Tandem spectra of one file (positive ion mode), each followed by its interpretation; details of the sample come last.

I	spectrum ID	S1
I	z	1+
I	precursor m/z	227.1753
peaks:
69.0700,182 [C5H9+ loss of C7H14N2O2]
71.0493,106 [C4H7O+ loss of C8H16N2O]
79.0542,109 [C6H7+ loss of C6H16N2O2]
81.0699,97 [C6H9+ loss of C6H14N2O2]
95.0855,126 [C7H11+ loss of C5H12N2O2]
96.0807,1200 [C6H10N+ loss of C6H13NO2]
97.0647,125 [C6H9O+ loss of C6H14N2O]
99.0441,97 [C5H7O2+ loss of C7H16N2]
100.1121,206 [C6H14N+ loss of C6H9NO2]
107.0856,94 [C8H11+ loss of C4H12N2O2]
109.0648,112 [C7H9O+ loss of C5H14N2O]
109.1011,161 [C8H13+ loss of C4H10N2O2]
113.1073,228 [C6H13N2+ loss of C6H10O2]
114.0913,1051 [C6H12NO+ loss of C6H11NO]
115.0753,99 [C6H11O2+ loss of C6H12N2]
121.1011,98 [C9H13+ loss of C3H10N2O2]
123.0805,127 [C8H11O+ loss of C4H12N2O]
148.0183,111
149.0961,102 [C10H13O+ loss of C2H10N2O]
151.1114,98 [C10H15O+ loss of C2H8N2O]
163.9401,124
167.0702,425
177.0544,152
181.9507,105
209.0802,152
209.1653,1993 [C12H21N2O+ loss of H2O]
210.1684,128
227.1753,10000 [C12H23N2O2+ (precursor)]
//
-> Composition C12H23N2O2+; not identified further. Retention 47 s.

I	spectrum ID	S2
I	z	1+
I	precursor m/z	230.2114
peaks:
69.0700,280 [C5H9+ loss of C8H19NO2]
70.0652,572 [C4H8N+ loss of C9H20O2]
72.0808,1936 [C4H10N+ loss of C9H18O2]
81.0699,345 [C6H9+ loss of C7H19NO2]
83.0854,233 [C6H11+ loss of C7H17NO2]
85.0649,363 [C5H9O+ loss of C8H19NO]
86.0964,1796 [C5H12N+ loss of C8H16O2]
90.0913,1708 [C4H12NO+ loss of C9H16O]
95.0853,367 [C7H11+ loss of C6H17NO2]
97.0648,822 [C6H9O+ loss of C7H19NO]
99.0441,253 [C5H7O2+ loss of C8H21N]
107.0855,336 [C8H11+ loss of C5H17NO2]
111.0803,388 [C7H11O+ loss of C6H17NO]
113.9638,247
114.0294,220
116.0706,883 [C5H10NO2+ loss of C8H18]
130.1227,2830 [C7H16NO+ loss of C6H12O]
131.9739,264
139.0754,251
153.0909,236
167.0703,277
168.0735,261
184.0970,248
184.1162,246
195.1012,357
212.0914,309
212.1286,243
230.2113,10000 [C13H28NO2+ (precursor)]
//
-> Composition C13H28NO2+; not identified further. Retention 42 s.

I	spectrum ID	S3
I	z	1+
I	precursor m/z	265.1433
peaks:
81.0699,2734 [C6H9+ loss of C9H12O4]
87.0441,4553 [C4H7O2+ loss of C11H14O2]
93.0701,2639 [C7H9+ loss of C8H12O4]
95.0491,3169 [C6H7O+ loss of C9H14O3]
95.0855,3865 [C7H11+ loss of C8H10O4]
97.0647,2581 [C6H9O+ loss of C9H12O3]
99.0442,3350 [C5H7O2+ loss of C10H14O2]
105.0699,2285 [C8H9+ loss of C7H12O4]
107.0853,2754 [C8H11+ loss of C7H10O4]
109.0648,3057 [C7H9O+ loss of C8H12O3]
119.0856,3074 [C9H11+ loss of C6H10O4]
121.1015,2651 [C9H13+ loss of C6H8O4]
123.0805,2534 [C8H11O+ loss of C7H10O3]
128.9507,3362
135.0804,4805 [C9H11O+ loss of C6H10O3]
145.1010,2595 [C11H13+ loss of C4H8O4]
146.9613,3320
149.0962,2277 [C10H13O+ loss of C5H8O3]
159.1166,3394 [C12H15+ loss of C3H6O4]
162.9921,2856
165.0907,3208 [C10H13O2+ loss of C5H8O2]
175.0745,3979 [C11H11O2+ loss of C4H10O2]
187.1114,3086 [C13H15O+ loss of C2H6O3]
201.1282,2769 [C14H17O+ loss of CH2O2 + H2O]
203.1072,2959 [C13H15O2+ loss of C2H6O2]
225.1100,2391
247.1318,7295 [C15H19O3+ loss of H2O]
265.1439,10000 [C15H21O4+ (precursor)]
//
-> Composition C15H21O4+; not identified further. Retention 41 s.

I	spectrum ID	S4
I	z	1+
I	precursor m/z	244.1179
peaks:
60.0447,405 [C2H6NO+ loss of C9H12O4]
81.0698,576 [C6H9+ loss of C5H9NO5]
95.0490,507 [C6H7O+ loss of C5H11NO4]
95.0854,451 [C7H11+ loss of C4H7NO5]
97.0645,351 [C6H9O+ loss of C5H9NO4]
99.0440,411 [C5H7O2+ loss of C6H11NO3]
102.0914,729 [C5H12NO+ loss of C6H6O4]
107.0857,333 [C8H11+ loss of C3H7NO5]
109.0649,397 [C7H9O+ loss of C4H9NO4]
113.0595,551 [C6H9O2+ loss of C5H9NO3]
123.0805,393 [C8H11O+ loss of C3H7NO4]
140.0470,519 [C7H8O3+•]
140.0705,556 [C7H10NO2+ loss of C4H8O3]
149.0959,380 [C10H13O+ loss of CH5NO4]
151.0752,350 [C9H11O2+ loss of C2H7NO3]
155.0701,1368 [C8H11O3+ loss of C3H7NO2]
165.0545,356 [C9H9O3+ loss of C2H9NO2]
179.0706,358 [C10H11O3+ loss of CH7NO2]
179.9807,391
181.0497,889 [C9H9O4+ loss of C2H9NO]
193.0497,388
193.1387,763
197.9915,524
199.0631,591
207.0653,341
217.0746,1089
226.1072,1261 [C11H16NO4+ loss of H2O]
244.1177,10000 [C11H18NO5+ (precursor)]
//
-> Composition C11H18NO5+; not identified further. Retention 46 s.

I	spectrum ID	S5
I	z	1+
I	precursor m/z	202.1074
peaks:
71.0491,1880 [C4H7O+ loss of C5H9NO3]
81.0698,1793 [C6H9+ loss of C3H7NO4]
86.0600,9951 [C4H8NO+ loss of C5H8O3]
87.0441,2644 [C4H7O2+ loss of C5H9NO2]
95.0490,1810 [C6H7O+ loss of C3H9NO3]
95.0855,2164 [C7H11+ loss of C2H5NO4]
97.0649,1705 [C6H9O+ loss of C3H7NO3]
98.0601,1815 [C5H8NO+ loss of C4H8O3]
99.0440,10000 [C5H7O2+ loss of C4H9NO2]
101.0597,2496 [C5H9O2+ loss of C4H7NO2]
104.0706,2766 [C4H10NO2+ loss of C5H6O2]
109.0649,1625 [C7H9O+ loss of C2H7NO3]
111.0440,1885 [C6H7O2+ loss of C3H9NO2]
113.0597,1698 [C6H9O2+ loss of C3H7NO2]
123.0803,1357 [C8H11O+ loss of CH5NO3]
125.0597,2316 [C7H9O2+ loss of C2H7NO2]
129.0545,1860 [C6H9O3+ loss of C3H7NO]
139.0755,1711 [C8H11O2+ loss of CH5NO2]
141.0547,1324 [C7H9O3+ loss of C2H7NO]
156.1383,1360
165.0912,1538
166.0858,2812 [C9H12NO2+ loss of 2 H2O]
167.0700,2607 [C9H11O3+ loss of H2O + NH3]
183.1016,1732
184.0966,7485 [C9H14NO3+ loss of H2O]
184.1330,6992
185.0811,2754 [C9H13O4+ loss of NH3]
202.1074,3467 [C9H16NO4+ (precursor)]
//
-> Composition C9H16NO4+; not identified further. Retention 42 s.

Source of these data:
Source given for the study: built environment
MS platform: Q Exactive
Preparation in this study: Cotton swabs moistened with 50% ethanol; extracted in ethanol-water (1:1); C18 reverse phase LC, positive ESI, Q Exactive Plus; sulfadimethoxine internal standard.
Sample: extract: 50% ethanol; surface location: floor_addIfOfficeOrLab; material: metal surface swab; method: C18 positive ESI Q Exactive Plus; setting: teaching building
Data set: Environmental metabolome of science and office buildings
